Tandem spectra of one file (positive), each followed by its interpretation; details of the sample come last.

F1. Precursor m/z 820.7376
95.0854  155 C7H11+, 97.1011  66 C7H13+, 109.1012  165 C8H13+, 121.1013  117 C9H13+, 123.1169  79 C9H15+, 135.1173  116 C10H15+, 237.2218  152 C16H29O+, 265.2527  101 C18H33O+, 521.4575  847 C33H61O4+, 547.4729  540 C35H63O4+, 549.4883  999 C35H65O4+, 575.5046  421 C37H67O4+, 577.5191  148 C37H69O4+, 603.5359  100 C39H71O4+
-> Level 3: TG 48:2 | C51H94O6 | [M+NH4]+. RT 1625 s.

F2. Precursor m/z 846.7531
95.0854  136 C7H11+, 97.1012  65 C7H13+, 109.1013  97 C8H13+, 121.1013  129 C9H13+, 123.1171  76 C9H15+, 135.1172  129 C10H15+, 149.1328  65 C11H17+, 237.2219  167 C16H29O+, 265.2529  105 C18H33O+, 547.4730  666 C35H63O4+, 549.4885  284 C35H65O4+, 573.4888  156 C37H65O4+, 575.5044  999 C37H67O4+, 601.5201  106 C39H69O4+
-> Level 3: TG 50:3 | C53H96O6 | [M+NH4]+. Only the total of carbons and double bonds is known. RT 1626 s.

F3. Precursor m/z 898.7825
95.0854  172 C7H11+, 97.1009  46 C7H13+, 109.1011  92 C8H13+, 121.1013  90 C9H13+, 123.1170  75 C9H15+, 133.1011  43 C10H13+, 135.1172  67 C10H15+, 149.1326  50 C11H17+, 175.1485  42 C13H19+, 245.2269  54 C18H29+, 263.2371  145 C18H31O+, 265.2526  91 C18H33O+, 599.5037  483 C39H67O4+, 601.5195  999 C39H69O4+
-> Level 3: TG 54:5 | C57H100O6 | [M+NH4]+. RT 1633 s.

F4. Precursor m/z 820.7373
95.0854  242 C7H11+, 109.1012  181 C8H13+, 121.1013  88 C9H13+, 123.1170  125 C9H15+, 135.1171  88 C10H15+, 211.2059  105 C14H27O+, 239.2373  99 C16H31O+, 263.2375  97 C18H31O+, 521.4574  342 C33H61O4+, 523.4727  832 C33H63O4+, 547.4728  999 C35H63O4+, 549.4886  370 C35H65O4+, 575.5043  782 C37H67O4+, 577.5197  168 C37H69O4+
-> triacylglycerol; TG 48:2; C51H94O6; [M+NH4]+. RT 1634 s.

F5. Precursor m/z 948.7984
311.2408  34, 313.2526  38, 339.2761  59, 575.4964  32, 601.5605  987 C43H71N+•, 603.5354  999 C39H71O4+, 625.4944  58, 627.5543  136 C38H75O6+, 649.5107  349, 651.4861  130 C41H65NO5+•, 675.5333  38, 913.7559  58, 931.7616  615
-> Composition C61H106NO6+; not identified further. Class: Glycerolipids. RT 1638 s.

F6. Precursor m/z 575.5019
93.0698  122 C7H9+, 95.0854  711 C7H11+, 97.1011  175 C7H13+, 107.0856  115 C8H11+, 109.1013  460 C8H13+, 121.1013  201 C9H13+, 123.1171  308 C9H15+, 133.1014  91 C10H13+, 135.1171  165 C10H15+, 137.1327  146 C10H17+, 149.1328  113 C11H17+, 239.2374  130 C16H31O+, 263.2375  227 C18H31O+, 575.5042  999 precursor
-> Composition C37H67O4+; not identified further. Class: Glycerolipids. RT 1638 s.

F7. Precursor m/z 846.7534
95.0854  265 C7H11+, 109.1012  169 C8H13+, 121.1013  138 C9H13+, 123.1169  133 C9H15+, 135.1171  119 C10H15+, 239.2372  151 C16H31O+, 261.2218  97 C18H29O+, 313.2744  221 C19H37O3+, 547.4730  261 C35H63O4+, 549.4883  548 C35H65O4+, 551.5042  614 C35H67O4+, 573.4882  999 C37H65O4+, 575.5042  422 C37H67O4+, 601.5208  98 C39H69O4+
-> Level 3: TG 50:3 | C53H96O6 | [M+NH4]+. RT 1644 s.

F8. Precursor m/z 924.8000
93.0697  283 C7H9+, 95.0854  623 C7H11+, 107.0855  262 C8H11+, 109.1012  424 C8H13+, 121.1012  455 C9H13+, 135.1171  362 C10H15+, 265.2527  280 C18H33O+, 339.2896  261 C21H39O3+, 575.5041  415 C37H67O4+, 578.5224  245, 601.5201  973 C39H69O4+, 625.5191  999 C41H69O4+, 627.5351  977 C41H71O4+, 651.5320  263
-> triacylglycerol; TG 56:6; C59H102O6; [M+NH4]+. RT 1644 s.

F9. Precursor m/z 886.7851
95.0854  246 C7H11+, 97.1011  88 C7H13+, 109.1012  173 C8H13+, 121.1013  155 C9H13+, 123.1170  96 C9H15+, 135.1171  144 C10H15+, 149.1327  84 C11H17+, 251.2374  120 C17H31O+, 263.2374  147 C18H31O+, 265.2528  135 C18H33O+, 587.5041  760 C38H67O4+, 589.5201  999 C38H69O4+, 599.5045  161 C39H67O4+, 601.5198  705 C39H69O4+
-> Level 3: TG 53:4 | C56H100O6 | [M+NH4]+. RT 1646 s.

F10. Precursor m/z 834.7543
95.0854  285 C7H11+, 109.1013  204 C8H13+, 121.1012  112 C9H13+, 123.1171  152 C9H15+, 135.1171  114 C10H15+, 225.2217  108 C15H29O+, 239.2373  113 C16H31O+, 535.4729  533 C34H63O4+, 537.4886  915 C34H65O4+, 549.4881  270 C35H65O4+, 561.4890  999 C36H65O4+, 563.5043  479 C36H67O4+, 575.5043  990 C37H67O4+, 589.5209  119 C38H69O4+
-> triacylglycerol; TG 49:2; C52H96O6; [M+NH4]+. RT 1646 s.

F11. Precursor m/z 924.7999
91.0540  217 C7H7+, 95.0854  383 C7H11+, 109.1011  240 C8H13+, 119.0856  205 C9H11+, 121.1012  281 C9H13+, 133.1013  238 C10H13+, 135.1170  273 C10H15+, 203.1797  299 C15H23+, 265.2528  361 C18H33O+, 339.2895  631 C21H39O3+, 577.5193  395 C37H69O4+, 603.5350  999 C39H71O4+, 625.5195  703 C41H69O4+, 651.5351  309 C43H71O4+
-> Level 3: TG 56:6 | C59H102O6 | [M+NH4]+. RT 1651 s.

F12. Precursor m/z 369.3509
95.0854  78 C7H11+, 109.1013  108 C8H13+, 123.1170  60 C9H15+, 135.1171  160 C10H15+, 147.1171  209 C11H15+, 149.1327  88 C11H17+, 161.1328  204 C12H17+, 175.1484  93 C13H19+, 189.1642  60 C14H21+, 215.1798  81 C16H23+, 243.2111  79 C18H27+, 257.2268  59 C19H29+, 259.2425  78 C19H31+, 369.3522  999 precursor
-> Composition C27H45+; not identified further. Class: Steroids and steroid derivatives. RT 1652 s.

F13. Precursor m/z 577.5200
93.0697  81 C7H9+, 95.0854  647 C7H11+, 97.1011  264 C7H13+, 109.1012  451 C8H13+, 111.1169  126 C8H15+, 121.1013  235 C9H13+, 123.1170  224 C9H15+, 135.1171  251 C10H15+, 137.1327  106 C10H17+, 149.1327  138 C11H17+, 239.2373  163 C16H31O+, 247.2427  116 C18H31+, 265.2530  212 C18H33O+, 577.5187  999 precursor
-> Composition C37H69O4+; not identified further. Class: Glycerolipids. RT 1662 s.

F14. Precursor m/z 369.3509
95.0854  44 C7H11+, 109.1012  66 C8H13+, 135.1171  100 C10H15+, 147.1171  143 C11H15+, 149.1327  56 C11H17+, 161.1327  134 C12H17+, 175.1484  58 C13H19+, 189.1642  47 C14H21+, 215.1798  54 C16H23+, 243.2111  58 C18H27+, 257.2268  46 C19H29+, 259.2425  54 C19H31+, 287.2740  43 C21H35+ (C6H10 lost), 369.3522  999 precursor
-> Composition C27H45+; not identified further. Class: Steroids and steroid derivatives. RT 1668 s.

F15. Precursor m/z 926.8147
93.0697  165 C7H9+, 95.0854  425 C7H11+, 109.1012  286 C8H13+, 121.1013  317 C9H13+, 123.1170  164 C9H15+, 135.1171  261 C10H15+, 265.2528  300 C18H33O+, 339.2898  253 C21H39O3+, 577.5195  262 C37H69O4+, 601.5206  275 C39H69O4+, 603.5353  739 C39H71O4+, 627.5351  999 C41H71O4+, 629.5513  452 C41H73O4+, 653.5502  191 C43H73O4+
-> Lipid: TG 56:5 (C59H104O6, [M+NH4]+). RT 1669 s.

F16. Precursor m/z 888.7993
575.4788  35, 589.5174  999 C38H69O4+, 591.4968  286 C37H67O5+, 601.5300  375, 603.5007  463 C38H67O5+, 615.5122  46, 853.7336  33, 871.7424  305
-> Composition C56H106NO6+; not identified further. Class: Glycerolipids. RT 1671 s.

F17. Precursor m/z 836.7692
95.0854  166 C7H11+, 97.1010  60 C7H13+, 109.1012  119 C8H13+, 121.1012  52 C9H13+, 123.1171  80 C9H15+, 137.1327  53 C10H17+, 225.2216  72 C15H29O+, 239.2374  103 C16H31O+, 265.2528  113 C18H33O+, 537.4886  797 C34H65O4+, 549.4886  83 C35H65O4+, 551.5043  170 C35H67O4+, 563.5046  999 C36H67O4+, 577.5195  601 C37H69O4+
-> [M+NH4]+ of TG 49:1, C52H98O6 (rule-based lipid annotation). RT 1672 s.

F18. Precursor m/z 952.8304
95.0854  323 C7H11+, 105.0699  131 C8H9+, 109.1012  194 C8H13+, 119.0857  127 C9H11+, 121.1013  240 C9H13+, 133.1014  124 C10H13+, 135.1171  237 C10H15+, 265.2529  253 C18H33O+, 315.2685  170 C22H35O+, 339.2898  179 C21H39O3+, 577.5200  205 C37H69O4+, 603.5353  686 C39H71O4+, 653.5510  999 C43H73O4+, 679.5671  197 C45H75O4+
-> [M+NH4]+ of TG 58:6, C61H106O6 (rule-based lipid annotation). RT 1673 s.

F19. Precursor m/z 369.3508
95.0853  47 C7H11+, 109.1012  60 C8H13+, 135.1171  102 C10H15+, 147.1170  131 C11H15+, 149.1326  56 C11H17+, 161.1326  132 C12H17+, 175.1483  56 C13H19+, 189.1640  46 C14H21+, 203.1796  42 C15H23+, 215.1795  50 C16H23+, 233.2268  43 C17H29+, 243.2108  57 C18H27+, 259.2423  57 C19H31+, 369.3519  999 precursor
-> Composition C27H45+; not identified further. Class: Steroids and steroid derivatives. RT 1676 s.

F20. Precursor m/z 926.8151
93.0697  259 C7H9+, 95.0854  544 C7H11+, 109.1012  367 C8H13+, 119.0856  250 C9H11+, 121.1013  455 C9H13+, 135.1170  384 C10H15+, 203.1798  300 C15H23+, 265.2527  462 C18H33O+, 339.2896  723 C21H39O3+, 577.5193  798 C37H69O4+, 603.5353  998 C39H71O4+, 605.5517  450 C39H73O4+, 627.5352  999 C41H71O4+, 653.5513  556 C43H73O4+
-> triacylglycerol; TG 56:5; C59H104O6; [M+NH4]+. RT 1677 s.

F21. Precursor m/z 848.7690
95.0854  151 C7H11+, 97.1011  70 C7H13+, 109.1012  116 C8H13+, 121.1012  71 C9H13+, 123.1169  68 C9H15+, 135.1170  78 C10H15+, 237.2217  63 C16H29O+, 239.2371  107 C16H31O+, 265.2528  87 C18H33O+, 549.4880  634 C35H65O4+, 551.5039  327 C35H67O4+, 575.5040  999 C37H67O4+, 577.5192  422 C37H69O4+, 603.5350  103 C39H71O4+
-> triacylglycerol; TG 50:2; C53H98O6; [M+NH4]+. Sum composition; the individual chains are not resolved. RT 1677 s.

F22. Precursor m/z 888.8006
95.0854  222 C7H11+, 97.1010  94 C7H13+, 109.1012  187 C8H13+, 121.1012  125 C9H13+, 123.1170  104 C9H15+, 135.1171  122 C10H15+, 263.2375  123 C18H31O+, 265.2529  181 C18H33O+, 575.5048  111 C37H67O4+, 589.5200  999 C38H69O4+, 591.5356  812 C38H71O4+, 601.5197  677 C39H69O4+, 603.5345  225 C39H71O4+, 615.5362  126 C40H71O4+
-> triacylglycerol; TG 53:3; C56H102O6; [M+NH4]+. RT 1678 s.

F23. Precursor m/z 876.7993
95.0853  93 C7H11+, 109.1013  72 C8H13+, 121.1010  54 C9H13+, 123.1166  35, 135.1172  42 C10H15+, 149.1331  31, 239.2375  61 C16H31O+, 247.2439  43, 265.2526  131 C18H33O+, 577.5190  999 C37H69O4+, 603.5350  504 C39H71O4+
-> triacylglycerol; TG 52:2; C55H102O6; [M+NH4]+. RT 1682 s.

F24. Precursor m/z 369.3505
95.0854  42 C7H11+, 109.1012  62 C8H13+, 135.1171  100 C10H15+, 147.1171  129 C11H15+, 149.1327  52 C11H17+, 161.1327  140 C12H17+, 175.1484  64 C13H19+, 189.1641  48 C14H21+, 215.1798  51 C16H23+, 243.2111  59 C18H27+, 257.2270  40 C19H29+, 259.2427  57 C19H31+, 287.2736  43 C21H35+ (C6H10 lost), 369.3522  999 precursor
-> Composition C27H45+; not identified further. Class: Steroids and steroid derivatives. RT 1684 s.

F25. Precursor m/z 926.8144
91.0541  210 C7H7+, 95.0854  217 C7H11+, 105.0698  174 C8H9+, 109.1012  144 C8H13+, 119.0857  235 C9H11+, 121.1012  150 C9H13+, 133.1014  184 C10H13+, 203.1798  386 C15H23+, 269.2267  180 C20H29+, 339.2897  322 C21H39O3+, 341.3054  347 C21H41O3+, 605.5514  999 C39H73O4+, 625.5196  242 C41H69O4+, 627.5352  251 C41H71O4+
-> Level 3: TG 56:5 | C59H104O6 | [M+NH4]+. RT 1685 s.

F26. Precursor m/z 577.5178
95.0854  335 C7H11+, 97.1011  149 C7H13+, 109.1012  239 C8H13+, 111.1169  76 C8H15+, 121.1013  140 C9H13+, 123.1170  129 C9H15+, 135.1171  144 C10H15+, 137.1327  60 C10H17+, 149.1326  70 C11H17+, 151.1483  43 C11H19+, 239.2373  124 C16H31O+, 247.2425  79 C18H31+, 265.2529  175 C18H33O+, 577.5193  999 precursor
-> Composition C37H69O4+; not identified further. Class: Glycerolipids. RT 1686 s.

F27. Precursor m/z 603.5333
93.0698  81 C7H9+, 95.0855  382 C7H11+, 97.1011  218 C7H13+, 107.0857  85 C8H11+, 109.1013  284 C8H13+, 111.1170  122 C8H15+, 121.1014  298 C9H13+, 123.1171  117 C9H15+, 135.1172  319 C10H15+, 149.1328  176 C11H17+, 163.1484  69 C12H19+, 247.2426  173 C18H31+, 265.2530  356 C18H33O+, 603.5356  999 precursor
-> Composition C39H71O4+; not identified further. Class: Glycerolipids. RT 1687 s.

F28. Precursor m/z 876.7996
95.0854  95 C7H11+, 97.1010  41 C7H13+, 109.1012  71 C8H13+, 121.1013  52 C9H13+, 123.1170  42 C9H15+, 135.1171  59 C10H15+, 149.1327  36, 239.2374  49 C16H31O+, 247.2424  46 C18H31+, 265.2529  148 C18H33O+, 575.5053  42 C37H67O4+, 577.5194  999 C37H69O4+, 579.5339  42 C37H71O4+, 603.5353  551 C39H71O4+
-> Lipid: TG 52:2 (C55H102O6, [M+NH4]+). RT 1693 s.

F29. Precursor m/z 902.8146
95.0853  124 C7H11+, 97.1010  56 C7H13+, 109.1012  95 C8H13+, 121.1012  81 C9H13+, 123.1168  50 C9H15+, 135.1170  79 C10H15+, 149.1326  46 C11H17+, 247.2424  53 C18H31+, 263.2372  45 C18H31O+, 265.2527  158 C18H33O+, 339.2896  55 C21H39O3+, 601.5199  328 C39H69O4+, 603.5349  999 C39H71O4+, 605.5510  339 C39H73O4+
-> Level 3: TG 54:3 | C57H104O6 | [M+NH4]+. RT 1694 s.

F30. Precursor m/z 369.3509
95.0854  80 C7H11+, 109.1013  101 C8H13+, 135.1171  150 C10H15+, 147.1171  203 C11H15+, 149.1327  86 C11H17+, 161.1328  206 C12H17+, 175.1484  95 C13H19+, 189.1642  66 C14H21+, 203.1799  62 C15H23+, 215.1799  73 C16H23+, 243.2111  82 C18H27+, 257.2268  60 C19H29+, 259.2426  77 C19H31+, 369.3523  999 precursor
-> Composition C27H45+; not identified further. Class: Steroids and steroid derivatives. RT 1696 s.

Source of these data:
Source: Homo sapiens
Mass spectrometer: LTQ Velos ETD
Study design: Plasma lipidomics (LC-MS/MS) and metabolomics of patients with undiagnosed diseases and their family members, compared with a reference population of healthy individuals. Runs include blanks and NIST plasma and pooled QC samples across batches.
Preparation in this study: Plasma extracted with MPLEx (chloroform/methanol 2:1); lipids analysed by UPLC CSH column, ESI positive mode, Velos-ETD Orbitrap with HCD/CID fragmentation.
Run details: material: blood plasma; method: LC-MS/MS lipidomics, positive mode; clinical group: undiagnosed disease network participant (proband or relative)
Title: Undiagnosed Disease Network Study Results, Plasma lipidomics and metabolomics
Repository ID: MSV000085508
